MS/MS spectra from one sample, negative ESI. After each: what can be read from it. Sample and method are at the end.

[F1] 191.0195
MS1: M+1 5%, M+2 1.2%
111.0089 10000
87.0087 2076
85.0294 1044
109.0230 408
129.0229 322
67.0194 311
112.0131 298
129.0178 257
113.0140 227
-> Neutral formula C6H8O7 ([M-H]-); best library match Citric acid, SMILES O=C(O)CC(O)(CC(=O)O)C(=O)O. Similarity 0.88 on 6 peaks. Observed at 1.0 min. CE 15.
Peak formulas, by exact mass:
- 85.0294 C4H5O2-
- 87.0087 C3H3O3-
- 111.0089 C5H3O3-

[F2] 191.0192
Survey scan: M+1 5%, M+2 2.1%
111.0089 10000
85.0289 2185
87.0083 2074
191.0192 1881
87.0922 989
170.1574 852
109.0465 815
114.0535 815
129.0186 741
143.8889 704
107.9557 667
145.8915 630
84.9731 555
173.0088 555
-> C6H7O7-; most likely C6H8O7 as [M-H]-. No structure assigned. Likely class: Carboxylic acids and derivatives. Confidence 1.00. Observed at 1.1 min. CE 15.
Structure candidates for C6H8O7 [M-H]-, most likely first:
- Citric acid, O=C(O)CC(O)(CC(=O)O)C(=O)O 48%
- 2-(dioxiran-3-ylmethyl)-2-hydroxybutanedioic acid, O=C(O)CC(O)(CC1OO1)C(=O)O 7%
- 2-(1-hydroperoxyethenyl)-2-hydroxybutanedioic acid, C=C(OO)C(O)(CC(=O)O)C(=O)O 4%
- something else 41%
Peak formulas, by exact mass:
- 85.0289 C4H5O2-
- 87.0083 C3H3O3-
- 111.0089 C5H3O3-
- 129.0186 C5H5O4-
- 173.0088 C6H5O6-
- 191.0192 precursor

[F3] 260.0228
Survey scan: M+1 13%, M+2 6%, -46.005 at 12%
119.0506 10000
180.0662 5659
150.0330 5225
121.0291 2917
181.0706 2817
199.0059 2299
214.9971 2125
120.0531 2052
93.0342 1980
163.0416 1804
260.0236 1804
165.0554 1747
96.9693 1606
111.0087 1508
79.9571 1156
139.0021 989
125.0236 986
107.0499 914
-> Composition C9H10NO6S-; not identified further. Likely class: Carboxylic acids and derivatives. Confidence 1.00. Observed at 1.3 min. CE 15.
Peak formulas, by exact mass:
- 93.0342 C6H5O-
- 107.0499 C7H7O-
- 111.0087 C5H3O3-
- 119.0506 C8H7O-
- 121.0291 C7H5O2-
- 125.0236 C6H5O3-
- 163.0416 C9H7O3-
- 165.0554 C9H9O3-
- 180.0662 C9H10NO3-
- 199.0059 C8H7O4S-
- 260.0236 precursor

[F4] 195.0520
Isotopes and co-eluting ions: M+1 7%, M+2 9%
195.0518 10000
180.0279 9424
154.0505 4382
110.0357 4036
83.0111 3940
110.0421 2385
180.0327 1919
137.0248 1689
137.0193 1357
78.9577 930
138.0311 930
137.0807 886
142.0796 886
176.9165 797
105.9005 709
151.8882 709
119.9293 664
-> C7H7N4O3-; most likely C7H8N4O3 as [M-H]-. No structure assigned. Likely class: Imidazopyrimidines. Confidence 0.97. Observed at 1.5 min. CE 15.
Structure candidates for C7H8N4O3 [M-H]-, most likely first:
- 1,3-dimethyluric acid, Cn1c(=O)c2[nH]c(=O)[nH]c2n(C)c1=O 43%
- 1,7-dimethyluric acid, Cn1c(=O)[nH]c2[nH]c(=O)n(C)c2c1=O 21%
- 1,9-dimethyluric acid, Cn1c(=O)[nH]c2c([nH]c(=O)n2C)c1=O 7%
- something else 29%
Peak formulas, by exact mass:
- 110.0357 C4H4N3O-
- 138.0311 C5H4N3O2-
- 195.0518 precursor

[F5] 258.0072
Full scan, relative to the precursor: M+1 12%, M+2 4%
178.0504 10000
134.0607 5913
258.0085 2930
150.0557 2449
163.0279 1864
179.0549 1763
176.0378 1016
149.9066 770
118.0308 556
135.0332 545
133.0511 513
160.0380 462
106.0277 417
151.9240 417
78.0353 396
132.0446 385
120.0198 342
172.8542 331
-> C9H8NO6S-; most likely C9H9NO6S as [M-H]-. No structure assigned. Confidence 0.96. Observed at 1.7 min. CE 15.
Peak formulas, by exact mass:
- 118.0308 C7H4NO-
- 134.0607 C8H8NO-
- 150.0557 C8H8NO2-
- 178.0504 C9H8NO3-
- 258.0085 precursor

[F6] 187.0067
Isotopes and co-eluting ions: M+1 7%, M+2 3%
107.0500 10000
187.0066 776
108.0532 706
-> Composition C7H7O4S-; not identified further. Likely class: Organic sulfuric acids and derivatives. Confidence 1.00. Observed at 3.0 min. CE 15.
Peak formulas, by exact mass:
- 107.0500 C7H7O-
- 187.0066 precursor

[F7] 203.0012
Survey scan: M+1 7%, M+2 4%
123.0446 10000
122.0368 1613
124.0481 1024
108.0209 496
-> C7H7O5S-; most likely C7H8O5S as [M-H]-. No structure assigned. Confidence 0.98. Observed at 3.0 min. CE 15.
Structure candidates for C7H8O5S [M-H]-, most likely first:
- 2-Methoxyphenol sulfate, COc1ccccc1OS(=O)(=O)O 26%
- 3-Methoxyphenol sulfate, COc1cccc(OS(=O)(=O)O)c1 7%
- something else 67%
Peak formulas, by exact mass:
- 123.0446 C7H7O2-

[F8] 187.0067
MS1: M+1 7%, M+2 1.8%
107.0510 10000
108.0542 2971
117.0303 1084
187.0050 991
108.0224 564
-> C7H7O4S-; most likely C7H8O4S as [M-H]-. No structure assigned. Confidence 0.95. Observed at 3.8 min. CE 15.
Structure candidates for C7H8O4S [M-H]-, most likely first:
- p-Cresol sulfate, Cc1ccc(OS(=O)(=O)O)cc1 37%
- o-cresol sulfate, Cc1ccccc1OS(=O)(=O)O 6%
- oxepin-3-yl methanesulfonate, CS(=O)(=O)OC1=COC=CC=C1 5%
- something else 52%
Peak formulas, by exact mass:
- 107.0510 C7H7O-

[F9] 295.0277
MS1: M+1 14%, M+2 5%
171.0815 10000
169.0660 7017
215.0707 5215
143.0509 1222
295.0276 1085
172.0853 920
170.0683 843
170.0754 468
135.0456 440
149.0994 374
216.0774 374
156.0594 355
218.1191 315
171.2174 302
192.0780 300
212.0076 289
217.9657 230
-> C13H11O6S-; most likely C13H12O6S as [M-H]-. No structure assigned. Likely class: Naphthalenes. Confidence 0.98. Observed at 4.0 min. CE 15.
Structure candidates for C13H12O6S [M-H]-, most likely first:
- Desmethylnaproxen-6-O-sulfate, CC(C(=O)O)c1ccc2cc(OS(=O)(=O)O)ccc2c1 50%
- something else 50%
Peak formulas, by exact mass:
- 135.0456 C8H7O2-
- 143.0509 C10H7O-
- 169.0660 C12H9O-
- 171.0815 C12H11O-
- 215.0707 C13H11O3-
- 295.0276 precursor

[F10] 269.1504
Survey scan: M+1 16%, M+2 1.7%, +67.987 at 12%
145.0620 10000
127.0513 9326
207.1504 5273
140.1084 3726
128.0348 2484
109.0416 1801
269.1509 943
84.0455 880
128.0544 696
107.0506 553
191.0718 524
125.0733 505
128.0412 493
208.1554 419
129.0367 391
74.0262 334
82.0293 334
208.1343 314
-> Composition C13H21N2O4-; not identified further. Likely class: Carboxylic acids and derivatives. Confidence 1.00. Observed at 4.4 min. CE 15.
Peak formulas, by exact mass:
- 84.0455 C4H6NO-
- 107.0506 C7H7O-
- 109.0416 C5H5N2O-
- 125.0733 C6H9N2O-
- 127.0513 C5H7N2O2-
- 128.0348 C5H6NO3-
- 140.1084 C8H14NO-
- 145.0620 C5H9N2O3-
- 191.0718 C11H11O3-
- 207.1504 C12H19N2O-
- 269.1509 precursor

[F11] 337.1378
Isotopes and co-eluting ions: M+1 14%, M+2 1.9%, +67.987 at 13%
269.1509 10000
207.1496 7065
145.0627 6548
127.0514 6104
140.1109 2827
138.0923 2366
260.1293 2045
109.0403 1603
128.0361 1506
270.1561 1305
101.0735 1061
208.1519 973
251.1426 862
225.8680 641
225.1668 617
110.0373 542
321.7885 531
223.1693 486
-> C14H22N2NaO6-; most likely C13H22N2O4 as [M-H+HCOONa]-. No structure assigned. Likely class: Carboxylic acids and derivatives. This ion alone may not settle the call. Confidence 0.93. Observed at 4.6 min. CE 15.
Peak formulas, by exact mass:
- 101.0735 C4H9N2O-
- 109.0403 C5H5N2O-
- 127.0514 C5H7N2O2-
- 128.0361 C5H6NO3-
- 138.0923 C8H12NO-
- 251.1426 C13H19N2O3-
- 260.1293 C13H19NNaO3-
- 269.1509 C13H21N2O4-

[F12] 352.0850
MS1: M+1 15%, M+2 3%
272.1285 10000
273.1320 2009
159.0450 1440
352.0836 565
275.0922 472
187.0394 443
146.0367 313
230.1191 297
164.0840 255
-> C16H18NO6S-; most likely C16H19NO6S as [M-H]-. No structure assigned. Confidence 0.95. Observed at 6.4 min. CE 15.
Peak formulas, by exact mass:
- 159.0450 C10H7O2-
- 187.0394 C11H7O3-
- 272.1285 C16H18NO3-
- 275.0922 C15H15O5-
- 352.0836 precursor

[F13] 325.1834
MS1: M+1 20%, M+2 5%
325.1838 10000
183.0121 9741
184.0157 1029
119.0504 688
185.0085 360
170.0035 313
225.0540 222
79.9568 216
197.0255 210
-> C18H29O3S-; most likely C18H30O3S as [M-H]-. No structure assigned. Likely class: Benzene and substituted derivatives. Confidence 1.00. Observed at 8.0 min. CE 15.
Structure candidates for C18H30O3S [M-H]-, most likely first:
- 4-dodecan-6-ylbenzenesulfonic acid, CCCCCCC(CCCCC)c1ccc(S(=O)(=O)O)cc1 24%
- 4-dodecan-3-ylbenzenesulfonic acid, CCCCCCCCCC(CC)c1ccc(S(=O)(=O)O)cc1 13%
- 4-dodecan-5-ylbenzenesulfonic acid, CCCCCCCC(CCCC)c1ccc(S(=O)(=O)O)cc1 11%
- Dodecylbenzenesulfonic acid, CCCCCCCCCCCCc1ccc(S(=O)(=O)O)cc1 5%
- 4-dodecan-4-ylbenzenesulfonic acid, CCCCCCCCC(CCC)c1ccc(S(=O)(=O)O)cc1 4%
- something else 43%
Peak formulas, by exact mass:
- 119.0504 C8H7O-
- 183.0121 C8H7O3S-
- 325.1838 precursor

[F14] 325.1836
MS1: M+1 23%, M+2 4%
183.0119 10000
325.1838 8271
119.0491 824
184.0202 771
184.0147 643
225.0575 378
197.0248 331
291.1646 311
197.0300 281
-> C18H29O3S-; most likely C18H30O3S as [M-H]-. No structure assigned. Likely class: Benzene and substituted derivatives. Confidence 0.99. Observed at 8.3 min. CE 15.
Structure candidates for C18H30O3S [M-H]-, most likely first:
- 4-dodecan-6-ylbenzenesulfonic acid, CCCCCCC(CCCCC)c1ccc(S(=O)(=O)O)cc1 24%
- 4-dodecan-3-ylbenzenesulfonic acid, CCCCCCCCCC(CC)c1ccc(S(=O)(=O)O)cc1 13%
- 4-dodecan-5-ylbenzenesulfonic acid, CCCCCCCC(CCCC)c1ccc(S(=O)(=O)O)cc1 11%
- Dodecylbenzenesulfonic acid, CCCCCCCCCCCCc1ccc(S(=O)(=O)O)cc1 5%
- 4-dodecan-4-ylbenzenesulfonic acid, CCCCCCCCC(CCC)c1ccc(S(=O)(=O)O)cc1 4%
- something else 43%
Peak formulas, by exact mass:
- 119.0491 C8H7O-
- 183.0119 C8H7O3S-
- 325.1838 precursor

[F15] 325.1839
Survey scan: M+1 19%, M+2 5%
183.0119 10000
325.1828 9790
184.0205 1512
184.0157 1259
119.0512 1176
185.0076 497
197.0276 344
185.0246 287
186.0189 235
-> C18H29O3S-; most likely C18H30O3S as [M-H]-. No structure assigned. Confidence 0.97. Observed at 8.5 min. CE 15.
Structure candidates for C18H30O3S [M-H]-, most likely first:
- 4-dodecan-6-ylbenzenesulfonic acid, CCCCCCC(CCCCC)c1ccc(S(=O)(=O)O)cc1 24%
- 4-dodecan-3-ylbenzenesulfonic acid, CCCCCCCCCC(CC)c1ccc(S(=O)(=O)O)cc1 13%
- 4-dodecan-5-ylbenzenesulfonic acid, CCCCCCCC(CCCC)c1ccc(S(=O)(=O)O)cc1 11%
- Dodecylbenzenesulfonic acid, CCCCCCCCCCCCc1ccc(S(=O)(=O)O)cc1 5%
- 4-dodecan-4-ylbenzenesulfonic acid, CCCCCCCCC(CCC)c1ccc(S(=O)(=O)O)cc1 4%
- something else 43%
Peak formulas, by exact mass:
- 119.0512 C8H7O-
- 183.0119 C8H7O3S-
- 325.1828 precursor

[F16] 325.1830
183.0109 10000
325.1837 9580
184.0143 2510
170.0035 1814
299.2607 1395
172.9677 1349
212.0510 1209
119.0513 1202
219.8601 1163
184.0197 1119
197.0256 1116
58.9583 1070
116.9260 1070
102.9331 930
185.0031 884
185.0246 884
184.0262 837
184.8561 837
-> C18H29O3S-; most likely C18H30O3S as [M-H]-. No structure assigned. Confidence 0.95. Observed at 9.1 min. CE 15.
Structure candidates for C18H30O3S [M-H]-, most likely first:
- Dodecylbenzenesulfonic acid, CCCCCCCCCCCCc1ccc(S(=O)(=O)O)cc1 30%
- 4-dodecan-3-ylbenzenesulfonic acid, CCCCCCCCCC(CC)c1ccc(S(=O)(=O)O)cc1 9%
- something else 61%
Peak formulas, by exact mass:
- 119.0513 C8H7O-
- 183.0109 C8H7O3S-
- 325.1837 precursor

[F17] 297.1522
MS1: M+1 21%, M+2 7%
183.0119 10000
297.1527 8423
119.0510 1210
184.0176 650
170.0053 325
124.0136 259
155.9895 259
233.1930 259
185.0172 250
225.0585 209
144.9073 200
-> C16H25O3S-; most likely C16H26O3S as [M-H]-. No structure assigned. Likely class: Benzene and substituted derivatives. Confidence 0.96. Observed at 10.6 min. CE 15.
Structure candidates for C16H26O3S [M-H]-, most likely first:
- 4-decan-3-ylbenzenesulfonic acid, CCCCCCCC(CC)c1ccc(S(=O)(=O)O)cc1 18%
- 4-decan-2-ylbenzenesulfonic acid, CCCCCCCCC(C)c1ccc(S(=O)(=O)O)cc1 7%
- 4-decylbenzenesulfonic acid, CCCCCCCCCCc1ccc(S(=O)(=O)O)cc1 5%
- 4-decan-5-ylbenzenesulfonic acid, CCCCCC(CCCC)c1ccc(S(=O)(=O)O)cc1 4%
- C10-LAS, CCCCCCC(CCC)c1ccc(S(=O)(=O)O)cc1 4%
- something else 62%
Peak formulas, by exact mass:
- 119.0510 C8H7O-
- 183.0119 C8H7O3S-
- 297.1527 precursor

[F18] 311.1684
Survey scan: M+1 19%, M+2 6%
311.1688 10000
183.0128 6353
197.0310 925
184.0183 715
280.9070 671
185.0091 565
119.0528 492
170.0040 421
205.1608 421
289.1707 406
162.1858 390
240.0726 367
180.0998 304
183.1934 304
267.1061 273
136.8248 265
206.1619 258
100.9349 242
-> C17H27O3S-; most likely C17H28O3S as [M-H]-. No structure assigned. Likely class: Benzene and substituted derivatives. Confidence 0.93. Observed at 12.5 min. CE 15.
Structure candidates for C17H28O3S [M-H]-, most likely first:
- 4-undecylbenzenesulfonic acid, CCCCCCCCCCCc1ccc(S(=O)(=O)O)cc1 31%
- 4-undecan-3-ylbenzenesulfonic acid, CCCCCCCCC(CC)c1ccc(S(=O)(=O)O)cc1 5%
- something else 64%
Peak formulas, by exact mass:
- 119.0528 C5H11OS-
- 183.0128 C8H7O3S-
- 205.1608 C14H21O-
- 267.1061 C14H19O3S-
- 311.1688 precursor

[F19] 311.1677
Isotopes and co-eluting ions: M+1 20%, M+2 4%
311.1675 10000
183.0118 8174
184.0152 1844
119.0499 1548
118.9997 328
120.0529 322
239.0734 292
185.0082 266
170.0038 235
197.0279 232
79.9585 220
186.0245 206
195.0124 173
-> C17H27O3S-; most likely C17H28O3S as [M-H]-. No structure assigned. Likely class: Benzene and substituted derivatives. Confidence 0.96. Observed at 12.8 min. CE 15.
Structure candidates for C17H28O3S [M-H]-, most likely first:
- 4-undecan-3-ylbenzenesulfonic acid, CCCCCCCCC(CC)c1ccc(S(=O)(=O)O)cc1 13%
- 4-undecan-6-ylbenzenesulfonic acid, CCCCCC(CCCCC)c1ccc(S(=O)(=O)O)cc1 11%
- C11-LAS, CCCCCCC(CCCC)c1ccc(S(=O)(=O)O)cc1 7%
- 4-undecan-2-ylbenzenesulfonic acid, CCCCCCCCCC(C)c1ccc(S(=O)(=O)O)cc1 7%
- something else 62%
Peak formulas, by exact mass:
- 119.0499 C8H7O-
- 183.0118 C8H7O3S-
- 311.1675 precursor

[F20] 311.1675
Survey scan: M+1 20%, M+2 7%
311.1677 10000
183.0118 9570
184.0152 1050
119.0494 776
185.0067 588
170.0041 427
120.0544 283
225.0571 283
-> C17H27O3S-; most likely C17H28O3S as [M-H]-. No structure assigned. Likely class: Benzene and substituted derivatives. Confidence 0.97. Observed at 12.9 min. CE 15.
Structure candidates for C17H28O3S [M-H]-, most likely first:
- 4-undecan-3-ylbenzenesulfonic acid, CCCCCCCCC(CC)c1ccc(S(=O)(=O)O)cc1 13%
- 4-undecan-6-ylbenzenesulfonic acid, CCCCCC(CCCCC)c1ccc(S(=O)(=O)O)cc1 11%
- C11-LAS, CCCCCCC(CCCC)c1ccc(S(=O)(=O)O)cc1 7%
- 4-undecan-2-ylbenzenesulfonic acid, CCCCCCCCCC(C)c1ccc(S(=O)(=O)O)cc1 7%
- something else 62%
Peak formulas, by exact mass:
- 119.0494 C8H7O-
- 183.0118 C8H7O3S-
- 311.1677 precursor

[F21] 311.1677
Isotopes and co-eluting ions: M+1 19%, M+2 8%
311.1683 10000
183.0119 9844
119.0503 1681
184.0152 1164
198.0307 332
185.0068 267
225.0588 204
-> C17H27O3S-; most likely C17H28O3S as [M-H]-. No structure assigned. Likely class: Benzene and substituted derivatives. Confidence 0.97. Observed at 13.1 min. CE 15.
Structure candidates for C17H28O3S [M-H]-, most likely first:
- 4-undecan-3-ylbenzenesulfonic acid, CCCCCCCCC(CC)c1ccc(S(=O)(=O)O)cc1 13%
- 4-undecan-6-ylbenzenesulfonic acid, CCCCCC(CCCCC)c1ccc(S(=O)(=O)O)cc1 11%
- C11-LAS, CCCCCCC(CCCC)c1ccc(S(=O)(=O)O)cc1 7%
- 4-undecan-2-ylbenzenesulfonic acid, CCCCCCCCCC(C)c1ccc(S(=O)(=O)O)cc1 7%
- something else 62%
Peak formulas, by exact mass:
- 119.0503 C8H7O-
- 183.0119 C8H7O3S-
- 311.1683 precursor

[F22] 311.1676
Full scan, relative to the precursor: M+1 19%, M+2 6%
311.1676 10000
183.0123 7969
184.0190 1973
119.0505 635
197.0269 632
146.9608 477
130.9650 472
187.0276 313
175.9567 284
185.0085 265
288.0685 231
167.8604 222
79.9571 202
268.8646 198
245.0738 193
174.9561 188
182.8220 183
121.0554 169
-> C17H27O3S-; most likely C17H28O3S as [M-H]-. No structure assigned. Likely class: Benzene and substituted derivatives. Confidence 0.99. Observed at 13.5 min. CE 15.
Structure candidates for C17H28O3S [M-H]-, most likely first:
- 4-undecylbenzenesulfonic acid, CCCCCCCCCCCc1ccc(S(=O)(=O)O)cc1 37%
- 4-undecan-3-ylbenzenesulfonic acid, CCCCCCCCC(CC)c1ccc(S(=O)(=O)O)cc1 7%
- something else 56%
Peak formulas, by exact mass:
- 119.0505 C8H7O-
- 183.0123 C8H7O3S-
- 197.0269 C9H9O3S-
- 311.1676 precursor

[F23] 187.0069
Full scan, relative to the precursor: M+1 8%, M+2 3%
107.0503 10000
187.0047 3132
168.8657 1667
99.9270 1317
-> C7H7O4S-; most likely C7H8O4S as [M-H]-. No structure assigned. Confidence 0.94. Observed at 14.9 min. CE 15.
Structure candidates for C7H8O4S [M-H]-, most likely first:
- p-Cresol sulfate, Cc1ccc(OS(=O)(=O)O)cc1 34%
- o-cresol sulfate, Cc1ccccc1OS(=O)(=O)O 4%
- something else 62%
Peak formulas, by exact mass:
- 107.0503 C7H7O-

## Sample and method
MS platform: Waters SYNAPT G2-S
